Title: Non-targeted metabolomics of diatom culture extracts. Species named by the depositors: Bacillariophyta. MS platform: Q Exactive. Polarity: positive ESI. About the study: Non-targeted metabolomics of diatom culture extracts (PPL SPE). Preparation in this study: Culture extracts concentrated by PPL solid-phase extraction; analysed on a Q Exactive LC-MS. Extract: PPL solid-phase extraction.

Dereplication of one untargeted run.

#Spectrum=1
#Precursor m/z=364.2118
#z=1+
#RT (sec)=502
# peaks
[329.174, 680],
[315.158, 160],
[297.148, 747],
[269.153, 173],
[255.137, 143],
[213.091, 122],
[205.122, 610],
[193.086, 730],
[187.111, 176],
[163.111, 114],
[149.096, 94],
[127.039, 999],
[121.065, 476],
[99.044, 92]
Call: The ion is C20H30NO5+. Confidence 0.99.
Peak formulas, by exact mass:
329.174 C20H25O4+ (loss of H2O + NH3)
315.158 C19H23O4+ (loss of CH7NO)
297.148 C19H21O3+ (loss of CH9NO2)
269.153 C18H21O2+ (loss of C2H9NO3)
255.137 C17H19O2+
205.122 C13H17O2+
193.086 C11H13O3+
187.111 C13H15O+
163.111 C11H15O+
127.039 C6H7O3+
121.065 C8H9O+
99.044 C5H7O2+

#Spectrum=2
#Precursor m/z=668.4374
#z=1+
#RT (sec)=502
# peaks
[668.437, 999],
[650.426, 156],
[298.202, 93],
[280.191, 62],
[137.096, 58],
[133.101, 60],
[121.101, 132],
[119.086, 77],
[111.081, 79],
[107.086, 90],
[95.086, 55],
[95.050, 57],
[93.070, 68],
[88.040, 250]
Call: The ion is C36H62NO10+. Confidence 0.99.
Peak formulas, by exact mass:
668.437 C36H62NO10+ (precursor)
650.426 C36H60NO9+ (loss of H2O)
298.202 C16H28NO4+
280.191 C16H26NO3+
137.096 C9H13O+
119.086 C9H11+
111.081 C7H11O+
107.086 C8H11+
95.086 C7H11+
95.050 C6H7O+
93.070 C7H9+
88.040 C3H6NO2+

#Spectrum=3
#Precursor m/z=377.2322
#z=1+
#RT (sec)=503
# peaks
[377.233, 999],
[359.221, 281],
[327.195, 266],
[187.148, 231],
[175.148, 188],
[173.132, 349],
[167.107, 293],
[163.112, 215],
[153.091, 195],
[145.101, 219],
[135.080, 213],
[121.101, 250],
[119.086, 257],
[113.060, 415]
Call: The ion is C22H33O5+. Confidence 1.00.
Peak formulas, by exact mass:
377.233 C22H33O5+ (precursor)
359.221 C22H31O4+ (loss of H2O)
327.195 C21H27O3+ (loss of CH6O2)
187.148 C14H19+
175.148 C13H19+
173.132 C13H17+
167.107 C10H15O2+
163.112 C11H15O+
153.091 C9H13O2+
119.086 C9H11+
113.060 C6H9O2+

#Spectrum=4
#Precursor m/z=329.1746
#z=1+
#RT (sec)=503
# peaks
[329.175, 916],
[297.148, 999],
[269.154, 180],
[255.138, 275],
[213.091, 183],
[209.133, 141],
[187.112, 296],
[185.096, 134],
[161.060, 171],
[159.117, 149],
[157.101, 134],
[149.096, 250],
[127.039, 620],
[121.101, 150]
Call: The ion is C20H25O4+. Confidence 1.00.
Peak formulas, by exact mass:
329.175 C20H25O4+ (precursor)
297.148 C19H21O3+ (loss of CH4O)
269.154 C18H21O2+ (loss of C2H4O2)
255.138 C17H19O2+ (loss of C3H6O2)
213.091 C14H13O2+
209.133 C16H17+
187.112 C13H15O+
185.096 C13H13O+
161.060 C10H9O2+
159.117 C12H15+
157.101 C12H13+
127.039 C6H7O3+

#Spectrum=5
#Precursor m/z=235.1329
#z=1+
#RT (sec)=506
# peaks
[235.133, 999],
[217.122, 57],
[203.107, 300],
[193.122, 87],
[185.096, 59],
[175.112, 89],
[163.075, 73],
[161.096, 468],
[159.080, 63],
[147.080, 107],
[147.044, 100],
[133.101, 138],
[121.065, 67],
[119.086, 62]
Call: The ion is C14H19O3+. Confidence 1.00.
Peak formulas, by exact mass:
235.133 C14H19O3+ (precursor)
217.122 C14H17O2+ (loss of H2O)
203.107 C13H15O2+ (loss of CH4O)
193.122 C12H17O2+ (loss of C2H2O)
185.096 C13H13O+ (loss of CH6O2)
175.112 C12H15O+ (loss of C2H4O2)
163.075 C10H11O2+ (loss of C4H8O)
161.096 C11H13O+ (loss of C3H6O2)
159.080 C11H11O+ (loss of C3H8O2)
147.080 C10H11O+ (loss of C4H8O2)
147.044 C9H7O2+ (loss of C5H12O)
121.065 C8H9O+
119.086 C9H11+

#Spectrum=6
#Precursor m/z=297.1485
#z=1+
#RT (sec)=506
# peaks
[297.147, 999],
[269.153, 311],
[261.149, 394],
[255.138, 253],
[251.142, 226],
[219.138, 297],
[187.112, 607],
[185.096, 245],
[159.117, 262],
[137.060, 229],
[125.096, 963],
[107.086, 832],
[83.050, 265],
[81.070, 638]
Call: Unknown.

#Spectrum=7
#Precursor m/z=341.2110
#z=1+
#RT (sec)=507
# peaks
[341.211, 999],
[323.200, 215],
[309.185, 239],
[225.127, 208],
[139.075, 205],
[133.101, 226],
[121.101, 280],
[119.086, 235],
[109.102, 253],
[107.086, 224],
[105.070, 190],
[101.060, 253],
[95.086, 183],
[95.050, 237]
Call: The ion is C22H29O3+. Confidence 1.00.
Peak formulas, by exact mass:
341.211 C22H29O3+ (precursor)
323.200 C22H27O2+ (loss of H2O)
309.185 C21H25O2+ (loss of CH4O)
225.127 C16H17O+
139.075 C8H11O2+
119.086 C9H11+
109.102 C8H13+
107.086 C8H11+
105.070 C8H9+
101.060 C5H9O2+
95.086 C7H11+
95.050 C6H7O+

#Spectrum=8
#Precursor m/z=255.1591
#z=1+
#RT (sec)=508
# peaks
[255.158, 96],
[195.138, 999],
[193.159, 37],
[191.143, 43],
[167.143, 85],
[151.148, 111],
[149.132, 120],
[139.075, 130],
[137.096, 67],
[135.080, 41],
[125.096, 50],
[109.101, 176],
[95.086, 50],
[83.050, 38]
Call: The ion is C14H23O4+. Confidence 0.99.
Peak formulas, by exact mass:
255.158 C14H23O4+ (precursor)
195.138 C12H19O2+ (loss of C2H4O2)
191.143 C13H19O+ (loss of CH2O2 + H2O)
167.143 C11H19O+ (loss of C3H4O3)
151.148 C11H19+
149.132 C11H17+
139.075 C8H11O2+
137.096 C9H13O+
125.096 C8H13O+
109.101 C8H13+
95.086 C7H11+

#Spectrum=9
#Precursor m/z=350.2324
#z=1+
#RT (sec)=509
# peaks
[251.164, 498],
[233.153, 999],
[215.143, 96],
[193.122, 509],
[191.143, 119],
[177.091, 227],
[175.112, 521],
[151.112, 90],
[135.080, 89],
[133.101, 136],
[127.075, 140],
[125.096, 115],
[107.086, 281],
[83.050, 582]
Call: The ion is C20H32NO4+. Confidence 0.99.
Peak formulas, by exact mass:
251.164 C15H23O3+ (loss of C5H9NO)
233.153 C15H21O2+
215.143 C15H19O+
193.122 C12H17O2+
191.143 C13H19O+
177.091 C11H13O2+
175.112 C12H15O+
151.112 C10H15O+
127.075 C7H11O2+
125.096 C8H13O+
107.086 C8H11+
83.050 C5H7O+

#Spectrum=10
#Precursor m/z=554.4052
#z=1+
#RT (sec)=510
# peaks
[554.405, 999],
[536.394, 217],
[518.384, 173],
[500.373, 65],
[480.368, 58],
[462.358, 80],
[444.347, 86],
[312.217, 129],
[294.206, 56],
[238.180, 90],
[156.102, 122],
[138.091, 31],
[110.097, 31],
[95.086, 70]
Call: C31H56NO7+; most likely C31H55NO7 as [M+H]+. No structure assigned. Confidence 0.89.
Peak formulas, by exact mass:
554.405 C31H56NO7+ (precursor)
536.394 C31H54NO6+ (loss of H2O)
518.384 C31H52NO5+ (loss of 2 H2O)
500.373 C31H50NO4+ (loss of 3 H2O)
480.368 C28H50NO5+ (loss of C3H6O2)
462.358 C28H48NO4+ (loss of C3H8O3)
444.347 C28H46NO3+
312.217 C17H30NO4+
294.206 C17H28NO3+
238.180 C14H24NO2+
156.102 C8H14NO2+
138.091 C8H12NO+
110.097 C7H12N+
95.086 C7H11+

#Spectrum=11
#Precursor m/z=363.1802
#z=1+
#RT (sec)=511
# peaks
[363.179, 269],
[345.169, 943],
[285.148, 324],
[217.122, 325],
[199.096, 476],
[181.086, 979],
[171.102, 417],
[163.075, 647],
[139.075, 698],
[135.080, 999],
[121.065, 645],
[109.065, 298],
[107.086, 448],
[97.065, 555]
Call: C20H27O6+; most likely C20H26O6 as [M+H]+. No structure assigned. Confidence 0.86.
Peak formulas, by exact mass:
363.179 C20H27O6+ (precursor)
345.169 C20H25O5+ (loss of H2O)
285.148 C18H21O3+ (loss of C2H6O3)
217.122 C14H17O2+
199.096 C10H15O4+
181.086 C10H13O3+
171.102 C9H15O3+
163.075 C10H11O2+
139.075 C8H11O2+
121.065 C8H9O+
109.065 C7H9O+
107.086 C8H11+
97.065 C6H9O+

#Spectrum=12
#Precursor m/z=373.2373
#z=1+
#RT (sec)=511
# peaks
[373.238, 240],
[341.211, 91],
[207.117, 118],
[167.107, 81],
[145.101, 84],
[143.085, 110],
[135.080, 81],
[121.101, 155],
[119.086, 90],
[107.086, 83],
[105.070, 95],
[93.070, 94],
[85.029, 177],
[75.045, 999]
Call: The ion is C23H33O4+. Confidence 0.97.
Peak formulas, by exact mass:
373.238 C23H33O4+ (precursor)
341.211 C22H29O3+ (loss of CH4O)
167.107 C10H15O2+
143.085 C11H11+
119.086 C9H11+
107.086 C8H11+
105.070 C8H9+
93.070 C7H9+
85.029 C4H5O2+
75.045 C3H7O2+

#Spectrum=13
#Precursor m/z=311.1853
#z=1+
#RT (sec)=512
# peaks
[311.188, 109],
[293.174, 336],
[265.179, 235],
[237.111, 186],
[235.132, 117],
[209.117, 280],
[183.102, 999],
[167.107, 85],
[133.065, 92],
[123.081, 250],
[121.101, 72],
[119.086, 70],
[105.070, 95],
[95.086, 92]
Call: The ion is C17H27O5+. Confidence 0.97.
Peak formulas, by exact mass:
311.188 C17H27O5+ (precursor)
293.174 C17H25O4+ (loss of H2O)
265.179 C16H25O3+ (loss of CH2O2)
235.132 C14H19O3+ (loss of C3H8O2)
209.117 C12H17O3+
183.102 C10H15O3+
167.107 C10H15O2+
133.065 C9H9O+
119.086 C9H11+
105.070 C8H9+
95.086 C7H11+

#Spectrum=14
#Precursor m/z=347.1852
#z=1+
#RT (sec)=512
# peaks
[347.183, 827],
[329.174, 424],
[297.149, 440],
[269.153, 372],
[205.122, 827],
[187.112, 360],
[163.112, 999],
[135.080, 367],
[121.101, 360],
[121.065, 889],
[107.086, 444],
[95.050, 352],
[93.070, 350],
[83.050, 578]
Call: Not annotated.

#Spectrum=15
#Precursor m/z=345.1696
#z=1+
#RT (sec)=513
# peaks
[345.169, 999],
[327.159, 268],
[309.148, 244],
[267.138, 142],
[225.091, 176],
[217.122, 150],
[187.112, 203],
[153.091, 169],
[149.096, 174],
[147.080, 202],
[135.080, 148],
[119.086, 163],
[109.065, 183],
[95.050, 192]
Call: The ion is C20H25O5+. Confidence 1.00.
Peak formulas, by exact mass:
345.169 C20H25O5+ (precursor)
327.159 C20H23O4+ (loss of H2O)
309.148 C20H21O3+ (loss of 2 H2O)
267.138 C18H19O2+ (loss of C2H6O3)
225.091 C15H13O2+
217.122 C14H17O2+
187.112 C13H15O+
153.091 C9H13O2+
147.080 C10H11O+
119.086 C9H11+
109.065 C7H9O+
95.050 C6H7O+

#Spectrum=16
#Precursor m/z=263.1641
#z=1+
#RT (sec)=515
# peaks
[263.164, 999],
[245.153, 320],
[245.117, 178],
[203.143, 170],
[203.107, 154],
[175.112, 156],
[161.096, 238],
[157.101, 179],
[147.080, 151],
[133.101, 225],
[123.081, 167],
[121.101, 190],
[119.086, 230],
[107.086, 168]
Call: The ion is C16H23O3+. Confidence 1.00.
Peak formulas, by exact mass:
263.164 C16H23O3+ (precursor)
245.153 C16H21O2+ (loss of H2O)
203.143 C14H19O+ (loss of C2H4O2)
203.107 C13H15O2+ (loss of C3H8O)
175.112 C12H15O+ (loss of C4H8O2)
161.096 C11H13O+
157.101 C12H13+
147.080 C10H11O+
119.086 C9H11+
107.086 C8H11+

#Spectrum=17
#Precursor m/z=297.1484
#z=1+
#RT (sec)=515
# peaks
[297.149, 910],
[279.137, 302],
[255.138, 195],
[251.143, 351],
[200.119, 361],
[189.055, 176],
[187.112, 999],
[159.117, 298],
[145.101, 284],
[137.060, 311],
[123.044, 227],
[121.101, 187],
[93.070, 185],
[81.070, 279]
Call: The ion is C19H21O3+. Confidence 1.00.
Peak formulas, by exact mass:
297.149 C19H21O3+ (precursor)
279.137 C19H19O2+ (loss of H2O)
255.138 C17H19O2+ (loss of C2H2O)
251.143 C18H19O+ (loss of CH2O2)
200.119 C14H16O+•
189.055 C11H9O3+
187.112 C13H15O+
159.117 C12H15+
137.060 C8H9O2+
123.044 C7H7O2+
93.070 C7H9+
81.070 C6H9+

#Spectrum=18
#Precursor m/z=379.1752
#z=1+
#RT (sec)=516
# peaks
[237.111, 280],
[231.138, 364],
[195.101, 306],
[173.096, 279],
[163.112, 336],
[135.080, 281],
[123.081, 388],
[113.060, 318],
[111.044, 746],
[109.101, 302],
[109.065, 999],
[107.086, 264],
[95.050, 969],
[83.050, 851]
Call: C20H27O7+; most likely C20H26O7 as [M+H]+. No structure assigned. Confidence 0.82.
Peak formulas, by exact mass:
231.138 C15H19O2+
195.101 C11H15O3+
173.096 C12H13O+
163.112 C11H15O+
113.060 C6H9O2+
111.044 C6H7O2+
109.101 C8H13+
109.065 C7H9O+
107.086 C8H11+
95.050 C6H7O+
83.050 C5H7O+

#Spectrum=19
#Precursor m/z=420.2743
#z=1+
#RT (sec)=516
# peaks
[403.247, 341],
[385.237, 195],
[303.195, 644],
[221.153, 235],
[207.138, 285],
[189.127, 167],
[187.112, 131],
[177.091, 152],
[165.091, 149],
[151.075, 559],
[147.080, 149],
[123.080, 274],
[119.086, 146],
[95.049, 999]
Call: C24H38NO5+; most likely C24H34O5 as [M+NH4]+. No structure assigned. Confidence 0.98.
Peak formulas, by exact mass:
403.247 C24H35O5+ (loss of NH3)
385.237 C24H33O4+ (loss of H2O + NH3)
303.195 C19H27O3+
221.153 C14H21O2+
207.138 C13H19O2+
189.127 C13H17O+
187.112 C13H15O+
177.091 C11H13O2+
165.091 C10H13O2+
151.075 C9H11O2+
147.080 C10H11O+
119.086 C9H11+
95.049 C6H7O+

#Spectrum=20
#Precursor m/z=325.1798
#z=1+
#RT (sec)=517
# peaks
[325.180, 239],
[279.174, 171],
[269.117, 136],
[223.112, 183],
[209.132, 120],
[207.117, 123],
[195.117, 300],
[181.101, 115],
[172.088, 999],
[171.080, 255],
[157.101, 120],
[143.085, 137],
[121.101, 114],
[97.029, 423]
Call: The ion is C21H25O3+. Confidence 0.99.
Peak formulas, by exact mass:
325.180 C21H25O3+ (precursor)
279.174 C20H23O+ (loss of CH2O2)
269.117 C17H17O3+ (loss of C4H8)
223.112 C16H15O+
209.132 C16H17+
207.117 C16H15+
195.117 C15H15+
181.101 C14H13+
172.088 C12H12O+•
171.080 C12H11O+
157.101 C12H13+
143.085 C11H11+
97.029 C5H5O2+

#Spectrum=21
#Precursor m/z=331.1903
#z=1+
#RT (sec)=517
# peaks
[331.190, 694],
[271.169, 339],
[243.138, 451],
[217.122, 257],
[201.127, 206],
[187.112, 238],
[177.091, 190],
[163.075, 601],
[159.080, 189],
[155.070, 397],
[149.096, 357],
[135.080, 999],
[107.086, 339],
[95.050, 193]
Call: The ion is C20H27O4+. Confidence 1.00.
Peak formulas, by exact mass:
331.190 C20H27O4+ (precursor)
271.169 C18H23O2+ (loss of C2H4O2)
243.138 C16H19O2+ (loss of C4H8O2)
217.122 C14H17O2+
201.127 C14H17O+
187.112 C13H15O+
177.091 C11H13O2+
163.075 C10H11O2+
159.080 C11H11O+
155.070 C8H11O3+
107.086 C8H11+
95.050 C6H7O+

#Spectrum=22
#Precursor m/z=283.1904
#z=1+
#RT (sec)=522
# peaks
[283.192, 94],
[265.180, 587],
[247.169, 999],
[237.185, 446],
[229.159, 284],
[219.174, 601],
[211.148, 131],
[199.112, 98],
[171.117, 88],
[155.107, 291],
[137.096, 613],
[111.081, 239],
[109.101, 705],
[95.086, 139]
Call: The ion is C16H27O4+. Confidence 0.99.
Peak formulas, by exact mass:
283.192 C16H27O4+ (precursor)
265.180 C16H25O3+ (loss of H2O)
247.169 C16H23O2+ (loss of 2 H2O)
237.185 C15H25O2+ (loss of CH2O2)
229.159 C16H21O+ (loss of 3 H2O)
219.174 C15H23O+ (loss of CH2O2 + H2O)
211.148 C16H19+ (loss of H8O4)
199.112 C14H15O+ (loss of C2H12O3)
171.117 C13H15+
155.107 C9H15O2+
137.096 C9H13O+
111.081 C7H11O+
109.101 C8H13+
95.086 C7H11+

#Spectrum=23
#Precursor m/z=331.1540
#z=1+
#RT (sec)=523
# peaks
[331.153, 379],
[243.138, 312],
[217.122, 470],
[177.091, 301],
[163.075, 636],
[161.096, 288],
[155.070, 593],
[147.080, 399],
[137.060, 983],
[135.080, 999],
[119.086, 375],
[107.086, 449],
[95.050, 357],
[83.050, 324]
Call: The ion is C19H23O5+. Confidence 1.00.
Peak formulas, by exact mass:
331.153 C19H23O5+ (precursor)
243.138 C16H19O2+ (loss of C3H4O3)
217.122 C14H17O2+
177.091 C11H13O2+
163.075 C10H11O2+
161.096 C11H13O+
155.070 C8H11O3+
147.080 C10H11O+
137.060 C8H9O2+
119.086 C9H11+
107.086 C8H11+
95.050 C6H7O+
83.050 C5H7O+

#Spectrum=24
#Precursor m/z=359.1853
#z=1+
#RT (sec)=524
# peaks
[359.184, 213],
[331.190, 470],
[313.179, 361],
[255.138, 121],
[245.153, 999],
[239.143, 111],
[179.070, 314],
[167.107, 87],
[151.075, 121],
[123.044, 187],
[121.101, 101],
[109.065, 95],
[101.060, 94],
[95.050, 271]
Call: The ion is C21H27O5+. Confidence 1.00.
Peak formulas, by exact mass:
359.184 C21H27O5+ (precursor)
331.190 C20H27O4+ (loss of CO)
313.179 C20H25O3+ (loss of CH2O2)
255.138 C17H19O2+
245.153 C16H21O2+
239.143 C17H19O+
179.070 C10H11O3+
167.107 C10H15O2+
151.075 C9H11O2+
123.044 C7H7O2+
109.065 C7H9O+
101.060 C5H9O2+
95.050 C6H7O+

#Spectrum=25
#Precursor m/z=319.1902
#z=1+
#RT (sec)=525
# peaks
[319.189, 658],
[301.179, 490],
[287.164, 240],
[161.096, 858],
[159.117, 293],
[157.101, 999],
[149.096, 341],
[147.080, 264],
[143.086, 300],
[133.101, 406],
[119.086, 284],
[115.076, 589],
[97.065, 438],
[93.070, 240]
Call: The ion is C19H27O4+. Confidence 1.00.
Peak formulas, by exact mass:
319.189 C19H27O4+ (precursor)
301.179 C19H25O3+ (loss of H2O)
287.164 C18H23O3+ (loss of CH4O)
161.096 C11H13O+
159.117 C12H15+
157.101 C12H13+
147.080 C10H11O+
143.086 C11H11+
119.086 C9H11+
115.076 C6H11O2+
97.065 C6H9O+
93.070 C7H9+

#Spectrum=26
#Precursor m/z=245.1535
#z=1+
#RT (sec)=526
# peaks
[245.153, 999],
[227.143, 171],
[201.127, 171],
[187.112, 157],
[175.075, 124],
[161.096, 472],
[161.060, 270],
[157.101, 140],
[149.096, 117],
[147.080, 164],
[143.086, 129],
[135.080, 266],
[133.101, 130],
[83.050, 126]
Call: The ion is C16H21O2+. Confidence 1.00. Co-elutes with 24, which gives this ion as a fragment: possibly formed in the source.
Peak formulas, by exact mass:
245.153 C16H21O2+ (precursor)
227.143 C16H19O+ (loss of H2O)
201.127 C14H17O+ (loss of C2H4O)
187.112 C13H15O+ (loss of C3H6O)
175.075 C11H11O2+ (loss of C5H10)
161.096 C11H13O+ (loss of C5H8O)
161.060 C10H9O2+ (loss of C6H12)
157.101 C12H13+ (loss of C4H8O2)
147.080 C10H11O+ (loss of C6H10O)
143.086 C11H11+
83.050 C5H7O+

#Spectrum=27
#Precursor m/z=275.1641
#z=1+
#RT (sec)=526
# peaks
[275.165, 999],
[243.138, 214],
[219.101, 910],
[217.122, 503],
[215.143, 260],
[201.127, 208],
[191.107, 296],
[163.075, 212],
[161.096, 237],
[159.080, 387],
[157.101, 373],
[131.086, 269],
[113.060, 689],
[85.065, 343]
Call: The ion is C17H23O3+. Confidence 1.00.
Peak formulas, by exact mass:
275.165 C17H23O3+ (precursor)
243.138 C16H19O2+ (loss of CH4O)
219.101 C13H15O3+ (loss of C4H8)
217.122 C14H17O2+ (loss of C3H6O)
215.143 C15H19O+ (loss of C2H4O2)
201.127 C14H17O+ (loss of C3H6O2)
191.107 C12H15O2+ (loss of C5H8O)
163.075 C10H11O2+
161.096 C11H13O+
159.080 C11H11O+
157.101 C12H13+
131.086 C10H11+
113.060 C6H9O2+
85.065 C5H9O+

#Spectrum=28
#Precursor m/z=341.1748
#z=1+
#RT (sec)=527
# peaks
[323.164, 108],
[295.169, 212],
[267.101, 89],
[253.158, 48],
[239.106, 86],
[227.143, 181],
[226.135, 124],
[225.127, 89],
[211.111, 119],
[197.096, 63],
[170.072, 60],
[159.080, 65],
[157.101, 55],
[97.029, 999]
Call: The ion is C21H25O4+. Confidence 1.00.
Peak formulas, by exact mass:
323.164 C21H23O3+ (loss of H2O)
295.169 C20H23O2+ (loss of CH2O2)
267.101 C17H15O3+ (loss of C4H10O)
253.158 C18H21O+ (loss of C3H4O3)
239.106 C16H15O2+
227.143 C16H19O+
226.135 C16H18O+•
225.127 C16H17O+
211.111 C15H15O+
197.096 C14H13O+
159.080 C11H11O+
157.101 C12H13+
97.029 C5H5O2+

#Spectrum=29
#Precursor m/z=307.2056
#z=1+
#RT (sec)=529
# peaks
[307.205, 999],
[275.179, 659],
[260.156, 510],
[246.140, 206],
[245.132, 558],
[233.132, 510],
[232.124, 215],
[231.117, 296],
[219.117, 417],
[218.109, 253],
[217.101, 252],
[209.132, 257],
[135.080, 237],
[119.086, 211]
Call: Ion formula probably C22H27O+. Confidence 0.75.
Peak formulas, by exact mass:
307.205 C22H27O+ (precursor)
275.179 C21H23+ (loss of CH4O)
260.156 C20H20+•
246.140 C19H18+•
245.132 C19H17+ (loss of C3H10O)
233.132 C18H17+ (loss of C4H10O)
232.124 C18H16+•
219.117 C17H15+ (loss of C5H12O)
218.109 C17H14+•
209.132 C16H17+ (loss of C6H10O)
119.086 C9H11+

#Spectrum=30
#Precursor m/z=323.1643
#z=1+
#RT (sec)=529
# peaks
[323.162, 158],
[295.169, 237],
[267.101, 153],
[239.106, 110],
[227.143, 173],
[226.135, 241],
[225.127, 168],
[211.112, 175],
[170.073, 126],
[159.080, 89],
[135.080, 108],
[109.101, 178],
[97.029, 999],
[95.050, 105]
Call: Ion formula probably C21H23O3+. Confidence 0.82.
Peak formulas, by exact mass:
323.162 C21H23O3+ (precursor)
295.169 C20H23O2+ (loss of CO)
267.101 C17H15O3+ (loss of C4H8)
239.106 C16H15O2+ (loss of C5H8O)
227.143 C16H19O+ (loss of C5H4O2)
226.135 C16H18O+•
225.127 C16H17O+ (loss of C5H6O2)
211.112 C15H15O+
170.073 C12H10O+•
159.080 C11H11O+
109.101 C8H13+
97.029 C5H5O2+
95.050 C6H7O+

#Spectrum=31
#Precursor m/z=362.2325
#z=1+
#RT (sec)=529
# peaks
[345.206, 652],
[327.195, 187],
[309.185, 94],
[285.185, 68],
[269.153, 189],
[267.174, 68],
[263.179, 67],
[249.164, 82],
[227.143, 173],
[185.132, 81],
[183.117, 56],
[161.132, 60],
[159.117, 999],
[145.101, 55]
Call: C21H32NO4+; most likely C21H28O4 as [M+NH4]+. No structure assigned. Confidence 0.93.
Peak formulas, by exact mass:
345.206 C21H29O4+ (loss of NH3)
327.195 C21H27O3+ (loss of H2O + NH3)
309.185 C21H25O2+ (loss of 2 H2O + NH3)
285.185 C19H25O2+ (loss of C2H7NO2)
269.153 C18H21O2+ (loss of C3H11NO2)
267.174 C19H23O+ (loss of C2H9NO3)
263.179 C20H23+ (loss of CH9NO4)
249.164 C19H21+
227.143 C16H19O+
185.132 C14H17+
183.117 C14H15+
161.132 C12H17+
159.117 C12H15+

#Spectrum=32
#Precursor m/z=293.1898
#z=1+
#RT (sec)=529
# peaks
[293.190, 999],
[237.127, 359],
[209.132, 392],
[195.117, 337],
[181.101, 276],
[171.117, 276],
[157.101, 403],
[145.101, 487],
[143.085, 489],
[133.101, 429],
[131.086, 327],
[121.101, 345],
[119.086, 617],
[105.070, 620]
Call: Ion formula probably C21H25O+. Confidence 0.84.
Peak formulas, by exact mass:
293.190 C21H25O+ (precursor)
237.127 C17H17O+ (loss of C4H8)
209.132 C16H17+ (loss of C5H8O)
195.117 C15H15+ (loss of C6H10O)
181.101 C14H13+
171.117 C13H15+
157.101 C12H13+
143.085 C11H11+
131.086 C10H11+
119.086 C9H11+
105.070 C8H9+

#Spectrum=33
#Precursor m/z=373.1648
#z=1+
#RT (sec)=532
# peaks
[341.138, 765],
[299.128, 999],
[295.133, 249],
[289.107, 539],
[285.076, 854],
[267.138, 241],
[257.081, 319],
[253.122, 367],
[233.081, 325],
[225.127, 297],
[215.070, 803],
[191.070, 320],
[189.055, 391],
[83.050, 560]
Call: The ion is C21H25O6+. Confidence 0.96.
Peak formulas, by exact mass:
341.138 C20H21O5+ (loss of CH4O)
299.128 C18H19O4+ (loss of C3H6O2)
295.133 C19H19O3+ (loss of C2H6O3)
289.107 C16H17O5+ (loss of C5H8O)
285.076 C16H13O5+ (loss of C5H12O)
267.138 C18H19O2+
257.081 C15H13O4+
253.122 C17H17O2+
233.081 C13H13O4+
225.127 C16H17O+
215.070 C13H11O3+
191.070 C11H11O3+
189.055 C11H9O3+
83.050 C5H7O+
